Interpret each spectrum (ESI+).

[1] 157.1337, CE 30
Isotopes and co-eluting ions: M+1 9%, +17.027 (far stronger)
	70.0652[2]
	72.0809[17] C4H10N+ loss of C4H7NO
	73.0843[2]
	85.0761[3] C4H9N2+ loss of C4H8O
	86.0601[60] C4H8NO+ loss of C4H9N
	111.0552[2]
	112.0952[2]
	112.1123[7] C7H14N+ loss of CH3NO
	115.0867[2]
	129.1386[15] C7H17N2+ loss of CO
	157.1336[100] C8H17N2O+ (precursor)
Annotation: Ion formula C8H17N2O+; adduct and structure open. Elutes at 8.9 min.

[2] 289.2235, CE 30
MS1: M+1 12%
	59.0122[1]
	59.9514[1]
	72.0809[56] C4H10N+
	74.0602[3] C3H8NO+
	75.0916[8] C3H11N2+
	85.0689[1]
	112.1120[6] C7H14N+
	129.1385[3] C7H17N2+
	139.0867[2]
	141.1025[2]
	144.0647[2]
	156.1128[6] C7H14N3O+
	157.0972[2]
	165.1027[3]
	183.1129[47]
	200.1385[2]
	201.1238[2] C9H17N2O3+ loss of C4H12N2
	210.1604[8] C11H20N3O+ loss of C2H9NO2
	218.1504[22] C9H20N3O3+ loss of C4H9N
	254.1859[5] C13H24N3O2+ loss of H2O + NH3
	272.1971[44] C13H26N3O3+ loss of NH3
	289.2235[100] C13H29N4O3+ (precursor)
Annotation: C13H29N4O3+; most likely C13H28N4O3 as [M+H]+. No structure assigned. Class: Carboxylic acids and derivatives. Elutes at 9.0 min.

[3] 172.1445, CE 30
	70.0652[5] C4H8N+
	72.0809[100] C4H10N+
	74.0601[3]
	83.0605[16] C4H7N2+ loss of C4H11NO
	89.1073[2]
	99.0917[11] C5H11N2+ loss of C3H7NO
	101.0710[69] C4H9N2O+ loss of C4H9N
	110.0964[6] C7H12N+ loss of CH6N2O
	111.0917[7] C6H11N2+ loss of C2H7NO
	116.1182[9] C5H14N3+ loss of C3H4O
	126.0551[4]
	154.1340[45] C8H16N3+ loss of H2O
	155.1179[44] C8H15N2O+ loss of NH3
	172.1443[44] C8H18N3O+ (precursor)
Annotation: Ion formula C8H18N3O+; adduct and structure open. Elutes at 8.7 min.

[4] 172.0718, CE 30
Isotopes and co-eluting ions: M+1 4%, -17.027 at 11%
	56.0497[2] C3H6N+
	67.0544[1]
	81.0333[1]
	82.0287[3] C4H4NO+ loss of C2H6N2O2
	100.0396[7] C4H6NO2+ loss of C2H4N2O
	109.1012[1]
	117.0659[1] C4H9N2O2+ loss of C2HNO
	126.0548[2]
	126.0657[2] C5H8N3O+ loss of CH2O2
	127.0501[1]
	128.0343[21] C5H6NO3+ loss of CH4N2
	145.0608[7] C5H9N2O3+ loss of HCN
	155.0452[26] C6H7N2O3+ loss of NH3
	172.0717[100] C6H10N3O3+ (precursor)
Annotation: Ion formula C6H10N3O3+; adduct and structure open. Elutes at 8.9 min.

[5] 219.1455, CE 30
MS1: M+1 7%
	70.0653[15] C4H8N+
	74.0713[15]
	90.0553[3]
	95.0492[8] C6H7O+
	105.0451[3]
	115.0867[4]
	116.0708[23] C5H10NO2+
	133.0970[3]
	141.0005[11]
	144.1134[9] C6H14N3O+ loss of C2H5NO2
	158.0925[7] C6H12N3O2+ loss of C2H7NO
	172.1080[12] C7H14N3O2+ loss of CH5NO
	189.1348[100] C7H17N4O2+ loss of CH2O
	201.1343[4] C8H17N4O2+ loss of H2O
	219.1456[4] C8H19N4O3+ (precursor)
Annotation: C8H19N4O3+; most likely C8H18N4O3 as [M+H]+. No structure assigned. Class: Carboxylic acids and derivatives. Elutes at 9.1 min.

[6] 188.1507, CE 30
	58.0654[4] C3H8N+
	72.0809[41] C4H10N+
	73.0651[3] C4H9O+
	79.0544[4]
	81.0699[1]
	83.0855[2]
	87.0556[1]
	97.1016[4]
	100.0507[9] C3H6N3O+ loss of C4H12N2
	100.0757[4] C5H10NO+ loss of C2H8N4
	107.0857[6]
	114.0916[9]
	114.1027[4] C5H12N3+ loss of C2H6N2O
	124.1123[9]
	125.0962[6]
	128.1183[14] C6H14N3+ loss of CH4N2O
	129.1024[29] C6H13N2O+ loss of CH5N3
	131.1179[2]
	135.0806[3]
	142.0324[6]
	142.1231[3]
	146.1290[4] C6H16N3O+ loss of CH2N2
	153.0915[3]
	154.0975[22]
	170.1175[17]
	171.1243[16] C7H15N4O+ loss of NH3
	171.1491[14]
	188.1511[100] C7H18N5O+ (precursor)
Annotation: C7H18N5O+; most likely C7H17N5O as [M+H]+. No structure assigned. Class: Carboxylic acids and derivatives. Elutes at 9.0 min.
Chance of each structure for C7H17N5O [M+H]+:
N=C(N)NCCCCNC(=O)CN (in silico) (7%)
N=C(N)NCC(=O)NCCCCN (in silico) (5%)
none of these (88%)

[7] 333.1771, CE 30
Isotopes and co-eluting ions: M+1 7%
	60.0447[13] C2H6NO+
	84.0809[35] C5H10N+
	101.1075[5] C5H13N2+
	102.0548[1]
	112.0391[3] C5H6NO2+
	126.0918[1]
	129.1022[40] C6H13N2O+
	130.0500[1]
	130.0863[21] C6H12NO2+
	141.0659[1]
	147.1129[21] C6H15N2O2+
	159.0773[1]
	159.0917[4] C10H11N2+
	169.0604[3] C7H9N2O3+
	186.1236[6] C8H16N3O2+
	187.1079[2]
	199.1078[2] C9H15N2O3+
	204.0170[1]
	204.1341[17] C8H18N3O3+
	216.1344[4] C9H18N3O3+
	222.0290[1]
	234.1457[7] C9H20N3O4+ loss of C4H5NO2
	255.1457[1]
	288.1702[2]
	297.1569[6] C13H21N4O4+ loss of 2 H2O
	315.1650[7]
	316.1686[1]
	333.1769[100] C13H25N4O6+ (precursor)
Annotation: C13H25N4O6+; most likely C13H24N4O6 as [M+H]+. No structure assigned. Elutes at 8.8 min.
Chance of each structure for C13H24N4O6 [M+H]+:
CC(=O)NC(CO)C(=O)NCC(=O)NC(CCCCN)C(=O)O (in silico) (13%)
CC(=O)NCC(=O)NC(CO)C(=O)NC(CCCCN)C(=O)O (in silico) (5%)
none of these (82%)

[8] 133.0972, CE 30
	70.0652[52] C4H8N+ loss of CH5NO2
	74.0237[100] C2H4NO2+ loss of C3H9N
	86.0569[22]
	87.0555[69] C3H7N2O+ loss of C2H6O
	87.0630[30]
	88.0393[19] C3H6NO2+ loss of C2H7N
	102.0900[4]
	108.0165[4]
	116.0341[16]
	116.0705[24] C5H10NO2+ loss of NH3
Annotation: Ion formula C5H13N2O2+; adduct and structure open. Elutes at 8.7 min.
Chance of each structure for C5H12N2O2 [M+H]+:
2,4-diaminopentanoic acid, CC(N)CC(N)C(=O)O (12%)
Ornithine, NCCCC(N)C(=O)O (4%)
none of these (84%)

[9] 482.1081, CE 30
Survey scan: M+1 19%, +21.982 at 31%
	76.0218[9] C2H6NS+
	76.0394[3]
	84.0445[5] C4H6NO+
	116.0161[6] C4H6NOS+
	128.0166[17] C5H6NOS+
	130.0500[4] C5H8NO3+
	133.0431[3]
	142.0321[5] C6H8NOS+
	144.0115[3]
	162.0221[15] C5H8NO3S+
	170.0271[14] C7H8NO2S+
	179.0487[7]
	188.0378[5] C7H10NO3S+
	219.0437[13]
	232.0275[3]
	233.0592[6]
	245.0591[6] C9H13N2O4S+
	250.0381[91] C8H12NO6S+
	255.0431[11] C10H11N2O4S+
	291.0649[11] C10H15N2O6S+
	335.0546[30] C11H15N2O8S+
	353.0651[100] C11H17N2O9S+
	407.0758[49] C14H19N2O10S+ loss of C2H5NO2
	465.0820[3]
	482.1079[24] C16H24N3O12S+ (precursor)
Annotation: C16H24N3O12S+; most likely C16H23N3O12S as [M+H]+. No structure assigned. Class: Carboxylic acids and derivatives. Elutes at 8.9 min.

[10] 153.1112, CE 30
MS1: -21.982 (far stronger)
	59.0763[2]
	107.0862[4]
	111.0894[29] C4H12N2Na+ loss of CH2N2
	135.0921[3]
	136.0853[3] C5H11N3Na+ loss of NH3
	153.1118[100] C5H14N4Na+ (precursor)
Annotation: C5H14N4Na+; most likely C5H14N4 as [M+Na]+. No structure assigned. Class: Organonitrogen compounds. Elutes at 8.8 min.
Chance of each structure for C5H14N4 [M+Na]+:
Agmatine, N=C(N)NCCCCN (17%)
CN(CCCN)C(=N)N (in silico) (4%)
none of these (79%)

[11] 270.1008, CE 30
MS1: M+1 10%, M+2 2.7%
	56.0498[20] C3H6N+
	88.0216[27] C3H6NS+
	99.0442[3]
	102.0550[5] C4H8NO2+
	117.0546[2]
	134.0271[100] C4H8NO2S+
	252.0904[3]
	270.1007[37] C9H20NO6S+ (precursor)
Annotation: C9H20NO6S+; most likely C9H19NO6S as [M+H]+. No structure assigned. Class: Carboxylic acids and derivatives. Elutes at 9.1 min.
Chance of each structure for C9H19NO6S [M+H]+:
NC(CCSCC(O)C(O)C(O)CO)C(=O)O (in silico) (18%)
none of these (82%)

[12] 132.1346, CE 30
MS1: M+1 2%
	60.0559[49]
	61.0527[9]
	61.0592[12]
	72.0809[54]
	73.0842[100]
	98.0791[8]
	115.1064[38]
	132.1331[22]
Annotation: No annotation. Elutes at 8.8 min.

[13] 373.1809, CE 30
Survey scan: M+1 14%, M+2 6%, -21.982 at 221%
	138.0528[6] C5H9NNaO2+
	153.0635[7] C5H10N2NaO2+
	155.0792[3]
	181.0584[8] C6H10N2NaO3+
	198.0851[100] C6H13N3NaO3+
Annotation: Ion formula C12H26N6NaO6+; adduct and structure open. Elutes at 8.7 min.

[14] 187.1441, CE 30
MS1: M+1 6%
	58.0655[5] C3H8N+
	70.0653[2] C4H8N+
	84.0809[25] C5H10N+
	88.0218[1]
	100.0757[1]
	127.1231[35] C7H15N2+ loss of C2H4O2
	130.0863[5] C6H12NO2+ loss of C3H7N
	142.0865[6] C7H12NO2+ loss of C2H7N
	169.1335[1]
	170.1176[36] C9H16NO2+ loss of NH3
	187.1443[100] C9H19N2O2+ (precursor)
Annotation: C9H19N2O2+; most likely C9H18N2O2 as [M+H]+. No structure assigned. Elutes at 8.9 min.
Chance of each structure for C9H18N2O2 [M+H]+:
2-[1-(3-aminopropyl)pyrrolidin-2-yl]acetic acid, NCCCN1CCCC1CC(=O)O (44%)
none of these (56%)

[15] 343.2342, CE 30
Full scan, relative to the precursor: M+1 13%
	84.0809[14] C5H10N+
	161.1285[2]
	169.1337[68] C9H17N2O+
	197.1287[10] C10H17N2O2+
	215.1391[8] C10H19N2O3+
	343.2343[100] C16H31N4O4+ (precursor)
Annotation: C16H31N4O4+; most likely C16H30N4O4 as [M+H]+. No structure assigned. Elutes at 9.1 min.

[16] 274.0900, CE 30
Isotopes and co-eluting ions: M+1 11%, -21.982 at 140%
	75.0442[1]
	127.0368[3] C4H8NaO3+
	128.0319[63] C3H7NNaO3+
	169.0471[3] C6H10NaO4+
	170.0424[8] C5H9NNaO4+
	230.0998[1]
	274.0899[100] C9H17NNaO7+ (precursor)
Annotation: C9H17NNaO7+; most likely C9H17NO7 as [M+Na]+. No structure assigned. Elutes at 9.1 min.
Chance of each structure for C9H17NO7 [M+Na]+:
CC1OC(OCC(N)C(=O)O)C(O)C(O)C1O (28%)
CC1OC(NC(CO)C(=O)O)C(O)C(O)C1O (11%)
none of these (61%)

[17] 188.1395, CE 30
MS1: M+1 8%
	72.0809[100] C4H10N+
	79.0543[6] C6H7+
	83.0857[3]
	90.0550[9] C3H8NO2+ loss of C5H10N2
	97.1012[6] C7H13+ loss of CH5N3O2
	99.0553[7] C4H7N2O+ loss of C4H11NO
	100.0757[3]
	107.0857[9]
	111.0918[10] C6H11N2+ loss of C2H7NO2
	114.0915[6] C6H12NO+ loss of C2H6N2O
	117.0660[74] C4H9N2O2+ loss of C4H9N
	124.1121[14]
	125.0965[7]
	135.0806[5]
	142.1230[4]
	153.0912[4]
	154.0981[3]
	170.1174[24]
	171.1129[55] C8H15N2O2+ loss of NH3
	171.1486[12]
	188.1398[63] C8H18N3O2+ (precursor)
Annotation: C8H18N3O2+; most likely C8H17N3O2 as [M+H]+. No structure assigned. Class: Carboxylic acids and derivatives. Elutes at 9.1 min.

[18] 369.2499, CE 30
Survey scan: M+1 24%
	58.0654[5] C3H8N+
	84.0809[16] C5H10N+
	116.1072[2] C6H14NO+
	126.0919[1] C7H12NO+
	128.1070[2] C7H14NO+
	144.1019[2] C7H14NO2+
	150.0914[1] C9H12NO+
	213.1238[1] C10H17N2O3+
	241.1548[11] C12H21N2O3+
	258.1805[1] C12H24N3O3+
	296.1975[1] C15H26N3O3+ loss of C3H7NO
	324.1909[1]
	369.2497[100] C18H33N4O4+ (precursor)
Annotation: Ion formula probably C18H33N4O4+. Elutes at 9.1 min.

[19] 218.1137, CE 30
	72.0445[26] C3H6NO+
	83.0605[16] C4H7N2+
	84.0444[30] C4H6NO+
	89.0710[100] C3H9N2O+
	90.0550[31] C3H8NO2+
	101.0713[4] C4H9N2O+
	130.0498[9] C5H8NO3+ loss of C3H8N2O
	138.0551[8] C7H8NO2+ loss of CH8N2O2
	142.0505[2]
	154.0975[2]
	155.0817[23] C7H11N2O2+ loss of CH5NO2
	156.0654[2]
	183.0763[12] C8H11N2O3+ loss of H2O + NH3
	184.0608[9]
	200.1030[68] C8H14N3O3+ loss of H2O
	201.0657[2]
	201.0871[75] C8H13N2O4+ loss of NH3
	218.1135[19] C8H16N3O4+ (precursor)
Annotation: C8H16N3O4+; most likely C8H15N3O4 as [M+H]+. No structure assigned. Class: Carboxylic acids and derivatives. Elutes at 8.7 min.

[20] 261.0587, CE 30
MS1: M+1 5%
	88.0394[6]
	157.0473[60] C5H10NaO4+
	174.0222[4]
	197.0373[4]
	215.0503[2]
	243.0472[100] C8H12NaO7+ loss of H2O
	261.0572[55] C8H14NaO8+ (precursor)
Annotation: C8H14NaO8+; most likely C8H14O8 as [M+Na]+. No structure assigned. Elutes at 9.1 min.
Chance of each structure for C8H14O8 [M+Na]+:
3-Deoxy-manno-oct-2-ulosonic acid, O=C(O)C1(O)CC(O)C(O)C(C(O)CO)O1 (29%)
O=C(O)C1(O)CC(O)C(C(O)C(O)CO)O1 (4%)
CC(O)C(O)C(O)C(O)C(O)C(=O)C(=O)O (in silico) (3%)
none of these (64%)

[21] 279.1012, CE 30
	81.0336[8] C5H5O+
	87.0265[10] C4H7S+
	88.0395[18] C3H6NO2+
	116.0339[6] C4H6NO3+
	119.0524[6] C5H11OS+
	130.0496[10] C5H8NO3+
	134.0449[11] C4H8NO4+
	142.0501[5] C6H8NO3+
	146.0636[7] C6H12NOS+
	147.0475[75] C6H11O2S+
	152.0708[6] C8H10NO2+
	167.0819[8] C8H11N2O2+
	170.0806[6] C8H12NO3+
	180.0653[5] C9H10NO3+ loss of CH9NO2S
	187.0715[22] C7H11N2O4+ loss of C3H8OS
	195.0771[11] C9H11N2O3+ loss of CH8O2S
	196.0603[8] C9H10NO4+ loss of CH9NOS
	197.0918[15] C9H13N2O3+ loss of CH6O2S
	198.0771[8] C9H12NO4+ loss of CH7NOS
	208.0602[8]
	213.0871[31] C9H13N2O4+ loss of CH6OS
	215.1028[100] C9H15N2O4+ loss of CH4OS
	216.0689[6] C9H14NO3S+ loss of CH5NO2
	225.0874[5] C10H13N2O4+ loss of H6OS
	234.0792[9] C9H16NO4S+ loss of CH3NO
	261.0897[34] C10H17N2O4S+ loss of H2O
	262.0746[8] C10H16NO5S+ loss of NH3
	279.1004[82] C10H19N2O5S+ (precursor)
Annotation: C10H19N2O5S+; most likely C10H18N2O5S as [M+H]+. No structure assigned. Elutes at 8.7 min.

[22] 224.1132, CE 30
	62.0603[100] C2H8NO+
	74.0601[3]
	85.0284[12] C4H5O2+
	86.0603[12] C4H8NO+
	97.0285[3]
	104.0704[10] C4H10NO2+
	127.0390[2]
	145.0495[5] C6H9O4+ loss of C2H9NO2
	188.0918[10] C8H14NO4+ loss of 2 H2O
	206.1029[12] C8H16NO5+ loss of H2O
	214.2474[8]
	224.1129[21] C8H18NO6+ (precursor)
Annotation: Ion formula C8H18NO6+; adduct and structure open. Class: Organooxygen compounds. Elutes at 8.7 min.

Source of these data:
Organism or sample type: Arabidopsis thaliana
Acquired on: Thermo Q Exactive HF hybrid Orbitrap
Run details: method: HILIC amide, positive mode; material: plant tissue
Data set: Arabidopsis Nit1 knockout metabolomics
